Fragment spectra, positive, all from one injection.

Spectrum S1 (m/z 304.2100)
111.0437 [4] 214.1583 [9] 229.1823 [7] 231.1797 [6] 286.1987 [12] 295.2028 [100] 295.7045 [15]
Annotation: No annotation. RT = 506 s

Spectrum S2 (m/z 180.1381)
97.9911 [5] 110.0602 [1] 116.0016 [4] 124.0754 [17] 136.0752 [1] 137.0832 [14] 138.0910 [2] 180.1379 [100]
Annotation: Ion formula C11H18NO+; adduct and structure open. RT = 517 s.
Fragment ions: 110.0602 C6H8NO+ (C5H10 lost); 124.0754 C7H10NO+ (C4H8 lost); 136.0752 C8H10NO+ (C3H8 lost); 137.0832 C8H11NO+•; 138.0910 C8H12NO+ (C3H6 lost); 180.1379 C11H18NO+ precursor

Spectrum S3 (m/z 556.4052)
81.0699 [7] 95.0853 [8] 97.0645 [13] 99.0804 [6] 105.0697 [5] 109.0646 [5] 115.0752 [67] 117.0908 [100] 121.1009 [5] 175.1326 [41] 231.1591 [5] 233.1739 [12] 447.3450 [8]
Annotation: C27H58NO10+; most likely C27H54O10 as [M+NH4]+. No structure assigned. RT = 522 s.
Fragment ions: 81.0699 C6H9+; 95.0853 C7H11+; 97.0645 C6H9O+; 99.0804 C6H11O+; 105.0697 C8H9+; 109.0646 C7H9O+; 115.0752 C6H11O2+; 117.0908 C6H13O2+; 121.1009 C9H13+; 175.1326 C9H19O3+; 231.1591 C12H23O4+; 233.1739 C12H25O4+

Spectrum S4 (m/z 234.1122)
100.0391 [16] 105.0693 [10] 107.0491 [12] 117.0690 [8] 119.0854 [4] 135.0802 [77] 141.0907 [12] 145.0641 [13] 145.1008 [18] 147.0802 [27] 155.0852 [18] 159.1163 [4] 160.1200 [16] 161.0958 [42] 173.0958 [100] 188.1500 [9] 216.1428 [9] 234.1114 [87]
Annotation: Ion formula C13H16NO3+; adduct and structure open. Class: Phenol ethers. RT = 485 s.
Fragment ions: 100.0391 C4H6NO2+ (C9H10O lost); 105.0693 C8H9+ (C5H7NO3 lost); 107.0491 C7H7O+ (C6H9NO2 lost); 117.0690 C9H9+ (C4H7NO3 lost); 119.0854 C9H11+ (C4H5NO3 lost); 135.0802 C9H11O+ (C4H5NO2 lost); 141.0907 C8H13O2+ (C5H3NO lost); 145.0641 C10H9O+ (C3H7NO2 lost); 145.1008 C11H13+ (C2H3NO3 lost); 147.0802 C10H11O+ (C3H5NO2 lost); 155.0852 C12H11+ (CH5NO3 lost); 159.1163 C12H15+ (CHNO3 lost); 161.0958 C11H13O+ (C2H3NO2 lost); 173.0958 C12H13O+ (CH3NO2 lost); 234.1114 C13H16NO3+ precursor

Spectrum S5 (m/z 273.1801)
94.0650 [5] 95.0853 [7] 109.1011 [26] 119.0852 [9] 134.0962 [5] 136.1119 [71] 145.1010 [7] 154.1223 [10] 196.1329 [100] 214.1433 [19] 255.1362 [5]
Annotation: C13H25N2O4+; most likely C13H21NO4 as [M+NH4]+. No structure assigned. RT = 464 s.
Fragment ions: 94.0650 C6H8N+ (C7H17NO4 lost); 95.0853 C7H11+ (C6H14N2O4 lost); 109.1011 C8H13+ (C5H12N2O4 lost); 119.0852 C9H11+ (C4H14N2O4 lost); 134.0962 C9H12N+ (C4H13NO4 lost); 136.1119 C9H14N+ (C4H11NO4 lost); 145.1010 C11H13+ (C2H12N2O4 lost); 154.1223 C9H16NO+ (C4H9NO3 lost); 196.1329 C11H18NO2+ (C2H7NO2 lost); 214.1433 C11H20NO3+ (C2H5NO lost)

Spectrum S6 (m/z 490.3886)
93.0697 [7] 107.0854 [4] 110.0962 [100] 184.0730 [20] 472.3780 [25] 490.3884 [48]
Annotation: Ion formula C30H52NO4+; adduct and structure open. RT = 540 s.
Fragment ions: 93.0697 C7H9+; 107.0854 C8H11+; 110.0962 C7H12N+; 184.0730 C9H12O4+•; 472.3780 C30H50NO3+ (H2O lost); 490.3884 C30H52NO4+ precursor

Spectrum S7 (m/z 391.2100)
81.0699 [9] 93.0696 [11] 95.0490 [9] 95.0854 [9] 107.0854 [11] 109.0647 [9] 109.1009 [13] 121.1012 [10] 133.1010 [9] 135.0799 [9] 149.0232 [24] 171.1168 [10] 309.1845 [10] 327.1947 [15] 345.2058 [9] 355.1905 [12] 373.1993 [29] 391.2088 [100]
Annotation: Best ion formula, uncertain: C22H31O6+. RT = 491 s.
Fragment ions: 81.0699 C6H9+; 93.0696 C7H9+; 95.0490 C6H7O+; 95.0854 C7H11+; 107.0854 C8H11+; 109.0647 C7H9O+; 109.1009 C8H13+; 121.1012 C9H13+; 133.1010 C10H13+; 135.0799 C9H11O+; 149.0232 C8H5O3+; 171.1168 C13H15+; 309.1845 C21H25O2+ (CH6O4 lost); 327.1947 C21H27O3+ (CH2O2 + H2O lost); 345.2058 C21H29O4+ (CH2O2 lost); 355.1905 C22H27O4+ (2 H2O lost); 373.1993 C22H29O5+ (H2O lost); 391.2088 C22H31O6+ precursor

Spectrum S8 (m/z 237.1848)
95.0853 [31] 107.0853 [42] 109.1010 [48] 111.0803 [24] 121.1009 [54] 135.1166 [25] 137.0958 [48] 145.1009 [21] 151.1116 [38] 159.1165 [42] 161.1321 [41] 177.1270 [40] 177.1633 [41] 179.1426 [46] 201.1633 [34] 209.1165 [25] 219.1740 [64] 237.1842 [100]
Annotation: Ion formula C15H25O2+; adduct and structure open. RT = 553 s.
Fragment ions: 95.0853 C7H11+ (C8H14O2 lost); 107.0853 C8H11+ (C7H14O2 lost); 109.1010 C8H13+ (C7H12O2 lost); 111.0803 C7H11O+ (C8H14O lost); 121.1009 C9H13+ (C6H12O2 lost); 135.1166 C10H15+ (C5H10O2 lost); 137.0958 C9H13O+ (C6H12O lost); 151.1116 C10H15O+ (C5H10O lost); 159.1165 C12H15+ (C3H10O2 lost); 161.1321 C12H17+ (C3H8O2 lost); 177.1270 C12H17O+ (C3H8O lost); 177.1633 C13H21+ (C2H4O2 lost); 179.1426 C12H19O+ (C3H6O lost); 201.1633 C15H21+ (2 H2O lost); 219.1740 C15H23O+ (H2O lost); 237.1842 C15H25O2+ precursor

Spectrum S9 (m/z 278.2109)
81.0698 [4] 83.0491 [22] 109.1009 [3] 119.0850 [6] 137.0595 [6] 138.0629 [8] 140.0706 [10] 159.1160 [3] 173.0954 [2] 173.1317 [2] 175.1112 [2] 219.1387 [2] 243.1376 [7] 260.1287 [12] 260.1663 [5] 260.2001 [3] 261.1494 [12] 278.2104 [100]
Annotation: Ion formula C17H28NO2+; adduct and structure open. RT = 529 s.
Fragment ions: 81.0698 C6H9+ (C11H19NO2 lost); 83.0491 C5H7O+ (C12H21NO lost); 109.1009 C8H13+ (C9H15NO2 lost); 119.0850 C9H11+ (C8H17NO2 lost); 137.0595 C8H9O2+ (C9H19N lost); 159.1160 C12H15+ (C5H13NO2 lost); 173.1317 C13H17+ (C4H11NO2 lost); 175.1112 C12H15O+ (C5H13NO lost); 219.1387 C14H19O2+ (C3H9N lost); 260.2001 C17H26NO+ (H2O lost); 278.2104 C17H28NO2+ precursor

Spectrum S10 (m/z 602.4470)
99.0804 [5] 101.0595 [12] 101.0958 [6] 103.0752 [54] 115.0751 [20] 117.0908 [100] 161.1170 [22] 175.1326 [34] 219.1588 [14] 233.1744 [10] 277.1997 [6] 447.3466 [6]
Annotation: C29H64NO11+; most likely C29H60O11 as [M+NH4]+. No structure assigned. RT = 500 s.
Fragment ions: 99.0804 C6H11O+; 101.0595 C5H9O2+; 101.0958 C6H13O+; 103.0752 C5H11O2+; 115.0751 C6H11O2+; 117.0908 C6H13O2+; 161.1170 C8H17O3+; 175.1326 C9H19O3+; 219.1588 C11H23O4+; 233.1744 C12H25O4+; 277.1997 C14H29O5+

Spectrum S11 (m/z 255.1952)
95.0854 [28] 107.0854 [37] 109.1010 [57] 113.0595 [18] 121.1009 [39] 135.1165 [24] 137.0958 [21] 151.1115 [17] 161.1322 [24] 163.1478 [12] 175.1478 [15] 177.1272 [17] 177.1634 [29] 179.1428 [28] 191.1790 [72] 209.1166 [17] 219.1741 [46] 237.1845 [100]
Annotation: Ion formula C15H27O3+; adduct and structure open. RT = 553 s.
Fragment ions: 95.0854 C7H11+ (C8H16O3 lost); 107.0854 C8H11+ (C7H16O3 lost); 109.1010 C8H13+ (C7H14O3 lost); 113.0595 C6H9O2+ (C9H18O lost); 121.1009 C9H13+ (C6H14O3 lost); 135.1165 C10H15+ (C5H12O3 lost); 137.0958 C9H13O+ (C6H14O2 lost); 151.1115 C10H15O+ (C5H12O2 lost); 161.1322 C12H17+ (C3H10O3 lost); 163.1478 C12H19+ (C3H8O3 lost); 175.1478 C13H19+ (C2H8O3 lost); 177.1272 C12H17O+ (C3H10O2 lost); 177.1634 C13H21+ (C2H6O3 lost); 179.1428 C12H19O+ (C3H8O2 lost); 191.1790 C14H23+ (CH2O2 + H2O lost); 219.1741 C15H23O+ (2 H2O lost); 237.1845 C15H25O2+ (H2O lost)

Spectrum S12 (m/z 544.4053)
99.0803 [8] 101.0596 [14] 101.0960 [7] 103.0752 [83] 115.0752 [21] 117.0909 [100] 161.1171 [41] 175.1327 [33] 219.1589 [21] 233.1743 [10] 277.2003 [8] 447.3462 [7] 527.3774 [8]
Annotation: C26H58NO10+; most likely C26H54O10 as [M+NH4]+. No structure assigned. RT = 463 s.
Fragment ions: 99.0803 C6H11O+; 101.0596 C5H9O2+; 101.0960 C6H13O+; 103.0752 C5H11O2+; 115.0752 C6H11O2+; 117.0909 C6H13O2+; 161.1171 C8H17O3+; 175.1327 C9H19O3+; 219.1589 C11H23O4+; 233.1743 C12H25O4+; 277.2003 C14H29O5+; 527.3774 C26H55O10+ (NH3 lost)
Structure candidates for C26H54O10 [M+NH4]+, most likely first: CC(O)COC(C)COC(C)COC(C)COC(C)COC(C)COC(C)COC(C)COCCO (in silico) (0.15); CCOCC(O)COC(C)COC(C)COC(C)COC(C)COC(C)COC(C)COC(C)CO (0.05); CC(CO)OCC(C)OCC(C)OCC(C)OCC(C)OCC(C)OCC(C)OCC(C)OCCO (in silico) (0.05); none of these (0.75)

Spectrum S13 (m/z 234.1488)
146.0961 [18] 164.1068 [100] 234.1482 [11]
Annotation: Ion formula C14H20NO2+; adduct and structure open. RT = 497 s.
Fragment ions: 146.0961 C10H12N+ (C4H8O2 lost); 164.1068 C10H14NO+ (C4H6O lost); 234.1482 C14H20NO2+ precursor

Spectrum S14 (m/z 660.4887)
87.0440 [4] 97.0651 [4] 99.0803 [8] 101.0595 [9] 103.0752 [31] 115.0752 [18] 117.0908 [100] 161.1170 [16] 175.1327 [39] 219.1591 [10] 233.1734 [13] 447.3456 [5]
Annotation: C32H70NO12+; most likely C32H66O12 as [M+NH4]+. No structure assigned. RT = 536 s.
Fragment ions: 87.0440 C4H7O2+; 97.0651 C6H9O+; 99.0803 C6H11O+; 101.0595 C5H9O2+; 103.0752 C5H11O2+; 115.0752 C6H11O2+; 117.0908 C6H13O2+; 161.1170 C8H17O3+; 175.1327 C9H19O3+; 219.1591 C11H23O4+; 233.1734 C12H25O4+
Structure candidates for C32H66O12 [M+NH4]+, most likely first: CC(O)COC(C)COC(C)COC(C)COC(C)COC(C)COC(C)COC(C)COC(C)COC(C)COCCO (in silico) (0.08); CC(CO)OCC(C)OCC(C)OCC(C)OCC(C)OCC(C)OCC(C)OCC(C)OCC(C)OCC(C)OCCO (in silico) (0.06); CCOCC(O)COC(C)COC(C)COC(C)COC(C)COC(C)COC(C)COC(C)COC(C)COC(C)CO (0.04); none of these (0.82)

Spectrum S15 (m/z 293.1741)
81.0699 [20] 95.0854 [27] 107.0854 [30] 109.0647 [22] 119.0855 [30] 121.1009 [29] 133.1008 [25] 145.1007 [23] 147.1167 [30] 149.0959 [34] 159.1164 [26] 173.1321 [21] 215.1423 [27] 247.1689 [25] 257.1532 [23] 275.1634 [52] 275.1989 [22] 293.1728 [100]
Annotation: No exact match. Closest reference: parthenolide, C=C1C(=O)OC2C1CCC(C)=CCCC1(C)OC21 ([M+H]+ 249.1485), shifted by +44.0262 (+C2H4O). Ion C17H25O4+, neutral C17H24O4. The formula is firmer than the structure. RT = 496 s.
Fragment ions: 81.0699 C6H9+; 95.0854 C7H11+ (C10H14O4 lost); 107.0854 C8H11+ (C9H14O4 lost); 109.0647 C7H9O+ (C10H16O3 lost); 119.0855 C9H11+ (C8H14O4 lost); 121.1009 C9H13+ (C8H12O4 lost); 133.1008 C10H13+ (C7H12O4 lost); 145.1007 C11H13+ (C6H12O4 lost); 147.1167 C11H15+ (C6H10O4 lost); 149.0959 C10H13O+ (C7H12O3 lost); 159.1164 C12H15+ (C5H10O4 lost); 215.1423 C15H19O+ (C2H6O3 lost); 247.1689 C16H23O2+ (CH2O2 lost); 257.1532 C17H21O2+ (2 H2O lost); 275.1634 C17H23O3+ (H2O lost); 293.1728 C17H25O4+ precursor

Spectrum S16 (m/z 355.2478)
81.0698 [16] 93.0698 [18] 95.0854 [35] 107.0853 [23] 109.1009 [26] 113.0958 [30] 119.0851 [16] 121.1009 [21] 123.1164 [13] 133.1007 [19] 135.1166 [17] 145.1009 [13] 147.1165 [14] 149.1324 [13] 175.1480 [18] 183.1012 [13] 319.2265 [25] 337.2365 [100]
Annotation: C20H35O5+; most likely C20H34O5 as [M+H]+. No structure assigned. RT = 453 s.
Fragment ions: 81.0698 C6H9+; 93.0698 C7H9+; 95.0854 C7H11+; 107.0853 C8H11+; 109.1009 C8H13+; 113.0958 C7H13O+; 119.0851 C9H11+; 121.1009 C9H13+; 123.1164 C9H15+; 133.1007 C10H13+; 135.1166 C10H15+; 145.1009 C11H13+; 147.1165 C11H15+; 149.1324 C11H17+; 175.1480 C13H19+ (C7H16O5 lost); 183.1012 C10H15O3+ (C10H20O2 lost); 319.2265 C20H31O3+ (2 H2O lost); 337.2365 C20H33O4+ (H2O lost)

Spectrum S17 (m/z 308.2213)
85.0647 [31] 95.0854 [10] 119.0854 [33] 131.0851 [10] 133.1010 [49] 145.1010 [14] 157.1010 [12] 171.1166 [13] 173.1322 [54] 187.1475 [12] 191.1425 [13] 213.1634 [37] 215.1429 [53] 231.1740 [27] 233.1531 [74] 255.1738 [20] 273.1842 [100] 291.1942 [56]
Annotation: C18H30NO3+; most likely C18H26O3 as [M+NH4]+. No structure assigned. RT = 556 s.
Fragment ions: 85.0647 C5H9O+; 95.0854 C7H11+; 119.0854 C9H11+ (C9H19NO3 lost); 131.0851 C10H11+ (C8H19NO3 lost); 133.1010 C10H13+ (C8H17NO3 lost); 145.1010 C11H13+ (C7H17NO3 lost); 157.1010 C12H13+ (C6H17NO3 lost); 173.1322 C13H17+ (C5H13NO3 lost); 187.1475 C14H19+ (C4H11NO3 lost); 191.1425 C13H19O+ (C5H11NO2 lost); 213.1634 C16H21+ (C2H9NO3 lost); 215.1429 C15H19O+ (C3H11NO2 lost); 231.1740 C16H23O+ (C2H7NO2 lost); 233.1531 C15H21O2+ (C3H9NO lost); 255.1738 C18H23O+ (2 H2O + NH3 lost); 273.1842 C18H25O2+ (H2O + NH3 lost); 291.1942 C18H27O3+ (NH3 lost)

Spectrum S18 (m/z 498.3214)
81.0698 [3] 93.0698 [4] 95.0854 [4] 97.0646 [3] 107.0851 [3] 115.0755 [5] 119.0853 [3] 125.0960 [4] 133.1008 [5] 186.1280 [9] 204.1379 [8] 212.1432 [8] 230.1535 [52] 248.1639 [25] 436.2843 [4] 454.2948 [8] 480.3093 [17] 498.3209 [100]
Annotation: Ion formula C30H44NO5+; adduct and structure open. RT = 503 s.
Fragment ions: 81.0698 C6H9+; 93.0698 C7H9+; 95.0854 C7H11+; 97.0646 C6H9O+; 107.0851 C8H11+; 115.0755 C6H11O2+; 119.0853 C9H11+; 125.0960 C8H13O+; 133.1008 C10H13+; 186.1280 C13H16N+; 204.1379 C13H18NO+; 212.1432 C15H18N+; 230.1535 C15H20NO+; 248.1639 C15H22NO2+; 436.2843 C28H38NO3+ (C2H6O2 lost); 454.2948 C28H40NO4+ (C2H4O lost); 480.3093 C30H42NO4+ (H2O lost); 498.3209 C30H44NO5+ precursor

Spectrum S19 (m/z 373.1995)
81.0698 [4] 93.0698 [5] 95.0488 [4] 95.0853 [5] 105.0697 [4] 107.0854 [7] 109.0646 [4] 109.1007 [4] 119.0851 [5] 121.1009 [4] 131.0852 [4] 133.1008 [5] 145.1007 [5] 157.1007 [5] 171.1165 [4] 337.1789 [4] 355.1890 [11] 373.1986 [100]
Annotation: Best ion formula, uncertain: C22H29O5+. RT = 508 s.
Fragment ions: 81.0698 C6H9+; 93.0698 C7H9+; 95.0488 C6H7O+; 95.0853 C7H11+; 105.0697 C8H9+; 107.0854 C8H11+; 109.0646 C7H9O+; 109.1007 C8H13+; 119.0851 C9H11+; 121.1009 C9H13+; 131.0852 C10H11+; 133.1008 C10H13+; 145.1007 C11H13+; 157.1007 C12H13+; 171.1165 C13H15+; 337.1789 C22H25O3+ (2 H2O lost); 355.1890 C22H27O4+ (H2O lost); 373.1986 C22H29O5+ precursor

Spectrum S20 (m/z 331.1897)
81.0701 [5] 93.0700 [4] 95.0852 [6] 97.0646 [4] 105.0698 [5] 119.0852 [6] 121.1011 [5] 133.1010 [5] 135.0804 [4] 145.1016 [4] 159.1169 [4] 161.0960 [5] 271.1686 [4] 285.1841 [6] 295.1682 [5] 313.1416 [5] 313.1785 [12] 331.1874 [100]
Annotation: Level 3: related to the [M+H]+ ion of 3,8,12,16-tetramethyl-7,18-dioxatricyclo[13.3.0.06,8]octadeca-2,11,15-trien-17-one, CC1=CCCC2(C)OC2CCC(C)=CC2OC(=O)C(C)=C2CC1, with +O -H2 (+13.9793 Da). Ion C20H27O4+, neutral C20H26O4. Treat the relationship as a lead only. RT = 518 s.
Fragment ions: 81.0701 C6H9+; 93.0700 C7H9+; 95.0852 C7H11+; 105.0698 C8H9+; 119.0852 C9H11+; 121.1011 C9H13+; 133.1010 C10H13+ (C10H14O4 lost); 135.0804 C9H11O+ (C11H16O3 lost); 145.1016 C11H13+ (C9H14O4 lost); 159.1169 C12H15+ (C8H12O4 lost); 161.0960 C11H13O+ (C9H14O3 lost); 271.1686 C18H23O2+ (C2H4O2 lost); 285.1841 C19H25O2+ (CH2O2 lost); 295.1682 C20H23O2+ (2 H2O lost); 313.1785 C20H25O3+ (H2O lost); 331.1874 C20H27O4+ precursor

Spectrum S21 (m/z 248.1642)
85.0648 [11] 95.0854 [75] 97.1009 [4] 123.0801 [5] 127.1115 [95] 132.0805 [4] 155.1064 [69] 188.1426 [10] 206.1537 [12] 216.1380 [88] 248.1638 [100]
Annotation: C15H22NO2+; most likely C15H21NO2 as [M+H]+. No structure assigned. RT = 544 s.
Fragment ions: 85.0648 C5H9O+ (C10H13NO lost); 95.0854 C7H11+ (C8H11NO2 lost); 97.1009 C7H13+ (C8H9NO2 lost); 123.0801 C8H11O+ (C7H11NO lost); 127.1115 C8H15O+ (C7H7NO lost); 132.0805 C9H10N+ (C6H12O2 lost); 155.1064 C9H15O2+ (C6H7N lost); 188.1426 C13H18N+ (C2H4O2 lost); 206.1537 C13H20NO+ (C2H2O lost); 216.1380 C14H18NO+ (CH4O lost); 248.1638 C15H22NO2+ precursor

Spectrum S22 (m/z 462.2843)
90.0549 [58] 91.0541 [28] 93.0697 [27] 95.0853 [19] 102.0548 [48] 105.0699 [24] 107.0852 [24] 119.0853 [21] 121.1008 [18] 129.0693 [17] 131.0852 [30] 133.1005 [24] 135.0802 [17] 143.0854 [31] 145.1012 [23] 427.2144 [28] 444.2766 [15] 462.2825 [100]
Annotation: Ion formula C26H40NO6+; adduct and structure open. RT = 453 s.
Fragment ions: 90.0549 C3H8NO2+; 91.0541 C7H7+; 93.0697 C7H9+; 95.0853 C7H11+; 102.0548 C4H8NO2+; 105.0699 C8H9+; 107.0852 C8H11+; 119.0853 C9H11+; 121.1008 C9H13+; 129.0693 C10H9+; 131.0852 C10H11+; 133.1005 C10H13+; 135.0802 C9H11O+; 143.0854 C11H11+; 145.1012 C11H13+; 462.2825 C26H40NO6+ precursor

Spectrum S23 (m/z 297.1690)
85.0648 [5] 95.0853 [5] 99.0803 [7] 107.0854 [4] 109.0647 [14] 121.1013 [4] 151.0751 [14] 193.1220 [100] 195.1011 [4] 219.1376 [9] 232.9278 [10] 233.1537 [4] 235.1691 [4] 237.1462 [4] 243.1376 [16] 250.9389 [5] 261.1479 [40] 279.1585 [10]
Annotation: Ion formula C16H25O5+; adduct and structure open. RT = 488 s.
Fragment ions: 85.0648 C5H9O+; 95.0853 C7H11+; 99.0803 C6H11O+ (C10H14O4 lost); 107.0854 C8H11+ (C8H14O5 lost); 109.0647 C7H9O+ (C9H16O4 lost); 121.1013 C9H13+ (C7H12O5 lost); 151.0751 C9H11O2+ (C7H14O3 lost); 193.1220 C12H17O2+ (C4H8O3 lost); 195.1011 C11H15O3+ (C5H10O2 lost); 219.1376 C14H19O2+ (C2H6O3 lost); 233.1537 C15H21O2+ (CH2O2 + H2O lost); 235.1691 C15H23O2+ (CH2O3 lost); 243.1376 C16H19O2+ (3 H2O lost); 261.1479 C16H21O3+ (2 H2O lost); 279.1585 C16H23O4+ (H2O lost)

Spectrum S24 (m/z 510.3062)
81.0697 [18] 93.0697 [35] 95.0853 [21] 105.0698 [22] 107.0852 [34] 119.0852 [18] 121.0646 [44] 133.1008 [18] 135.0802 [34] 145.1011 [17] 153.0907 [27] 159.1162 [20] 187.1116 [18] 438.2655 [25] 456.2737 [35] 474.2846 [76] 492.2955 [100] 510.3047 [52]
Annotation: Ion formula C27H44NO8+; adduct and structure open. RT = 519 s.
Fragment ions: 81.0697 C6H9+; 93.0697 C7H9+; 95.0853 C7H11+; 105.0698 C8H9+; 107.0852 C8H11+; 119.0852 C9H11+; 121.0646 C8H9O+; 133.1008 C10H13+; 135.0802 C9H11O+; 145.1011 C11H13+; 153.0907 C9H13O2+; 159.1162 C12H15+; 187.1116 C13H15O+; 456.2737 C27H38NO5+ (3 H2O lost); 474.2846 C27H40NO6+ (2 H2O lost); 492.2955 C27H42NO7+ (H2O lost); 510.3047 C27H44NO8+ precursor

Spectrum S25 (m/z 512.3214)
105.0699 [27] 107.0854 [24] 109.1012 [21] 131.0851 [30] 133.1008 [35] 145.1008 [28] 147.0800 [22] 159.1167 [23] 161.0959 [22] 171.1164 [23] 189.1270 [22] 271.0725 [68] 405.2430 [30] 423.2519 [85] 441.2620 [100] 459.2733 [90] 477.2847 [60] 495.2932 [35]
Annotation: Ion formula C27H46NO8+; adduct and structure open. RT = 532 s.
Fragment ions: 105.0699 C8H9+; 107.0854 C8H11+; 109.1012 C8H13+; 131.0851 C10H11+; 133.1008 C10H13+; 145.1008 C11H13+; 147.0800 C10H11O+; 159.1167 C12H15+; 161.0959 C11H13O+; 171.1164 C13H15+; 189.1270 C13H17O+; 423.2519 C27H35O4+ (H11NO4 lost); 441.2620 C27H37O5+ (H9NO3 lost); 459.2733 C27H39O6+ (2 H2O + NH3 lost); 477.2847 C27H41O7+ (H2O + NH3 lost); 495.2932 C27H43O8+ (NH3 lost)

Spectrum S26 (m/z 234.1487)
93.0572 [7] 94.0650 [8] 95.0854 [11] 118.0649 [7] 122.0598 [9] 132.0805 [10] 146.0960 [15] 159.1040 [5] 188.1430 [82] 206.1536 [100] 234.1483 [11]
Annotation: Level 3: related to the [M+H]+ ion of fusaric acid, CCCCc1ccc(C(=O)O)nc1, with +C4H6 (+54.0470 Da). So [M+H]+ of C14H19NO2. Treat the relationship as a lead only. RT = 539 s.
Fragment ions: 94.0650 C6H8N+ (C8H12O2 lost); 118.0649 C8H8N+ (C6H12O2 lost); 132.0805 C9H10N+ (C5H10O2 lost); 146.0960 C10H12N+ (C4H8O2 lost); 188.1430 C13H18N+ (CH2O2 lost); 206.1536 C13H20NO+ (CO lost); 234.1483 C14H20NO2+ precursor

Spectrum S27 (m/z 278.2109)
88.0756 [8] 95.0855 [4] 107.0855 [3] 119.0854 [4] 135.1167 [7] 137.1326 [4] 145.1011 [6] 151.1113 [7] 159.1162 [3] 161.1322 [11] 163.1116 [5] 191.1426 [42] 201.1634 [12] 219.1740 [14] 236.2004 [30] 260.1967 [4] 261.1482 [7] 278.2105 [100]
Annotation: C17H28NO2+; most likely C17H27NO2 as [M+H]+. No structure assigned. RT = 480 s.
Fragment ions: 88.0756 C4H10NO+ (C13H18O lost); 95.0855 C7H11+ (C10H17NO2 lost); 107.0855 C8H11+ (C9H17NO2 lost); 119.0854 C9H11+ (C8H17NO2 lost); 135.1167 C10H15+ (C7H13NO2 lost); 137.1326 C10H17+ (C7H11NO2 lost); 145.1011 C11H13+ (C6H15NO2 lost); 151.1113 C10H15O+ (C7H13NO lost); 159.1162 C12H15+ (C5H13NO2 lost); 161.1322 C12H17+ (C5H11NO2 lost); 163.1116 C11H15O+ (C6H13NO lost); 191.1426 C13H19O+ (C4H9NO lost); 201.1634 C15H21+ (C2H7NO2 lost); 219.1740 C15H23O+ (C2H5NO lost); 236.2004 C15H26NO+ (C2H2O lost); 278.2105 C17H28NO2+ precursor

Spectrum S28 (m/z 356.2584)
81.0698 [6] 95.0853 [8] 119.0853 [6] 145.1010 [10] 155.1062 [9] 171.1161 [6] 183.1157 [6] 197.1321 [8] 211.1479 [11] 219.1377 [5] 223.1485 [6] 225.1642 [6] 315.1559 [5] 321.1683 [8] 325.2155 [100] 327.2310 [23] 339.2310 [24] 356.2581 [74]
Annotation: Best ion formula, uncertain: C23H34NO2+. RT = 501 s.
Fragment ions: 81.0698 C6H9+; 95.0853 C7H11+; 119.0853 C9H11+; 145.1010 C11H13+; 155.1062 C9H15O2+; 171.1161 C13H15+ (C10H19NO2 lost); 183.1157 C14H15+ (C9H19NO2 lost); 197.1321 C15H17+ (C8H17NO2 lost); 211.1479 C16H19+ (C7H15NO2 lost); 219.1377 C14H19O2+ (C9H15N lost); 223.1485 C17H19+ (C6H15NO2 lost); 225.1642 C17H21+ (C6H13NO2 lost); 325.2155 C22H29O2+ (CH5N lost); 327.2310 C22H31O2+ (CH3N lost); 339.2310 C23H31O2+ (NH3 lost); 356.2581 C23H34NO2+ precursor

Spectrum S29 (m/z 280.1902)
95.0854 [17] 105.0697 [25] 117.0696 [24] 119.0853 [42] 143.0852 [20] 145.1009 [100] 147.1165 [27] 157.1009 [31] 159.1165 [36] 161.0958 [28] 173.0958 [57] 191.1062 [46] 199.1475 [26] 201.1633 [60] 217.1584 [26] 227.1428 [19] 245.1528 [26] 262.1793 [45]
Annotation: Ion formula C16H26NO3+; adduct and structure open. RT = 554 s.
Fragment ions: 95.0854 C7H11+ (C9H15NO3 lost); 105.0697 C8H9+ (C8H17NO3 lost); 117.0696 C9H9+ (C7H17NO3 lost); 119.0853 C9H11+ (C7H15NO3 lost); 143.0852 C11H11+ (C5H15NO3 lost); 145.1009 C11H13+ (C5H13NO3 lost); 147.1165 C11H15+ (C5H11NO3 lost); 159.1165 C12H15+ (C4H11NO3 lost); 161.0958 C11H13O+ (C5H13NO2 lost); 191.1062 C12H15O2+ (C4H11NO lost); 199.1475 C15H19+ (CH7NO3 lost); 201.1633 C15H21+ (CH5NO3 lost); 217.1584 C15H21O+ (CH5NO2 lost); 227.1428 C16H19O+ (2 H2O + NH3 lost); 245.1528 C16H21O2+ (H2O + NH3 lost); 262.1793 C16H24NO2+ (H2O lost)
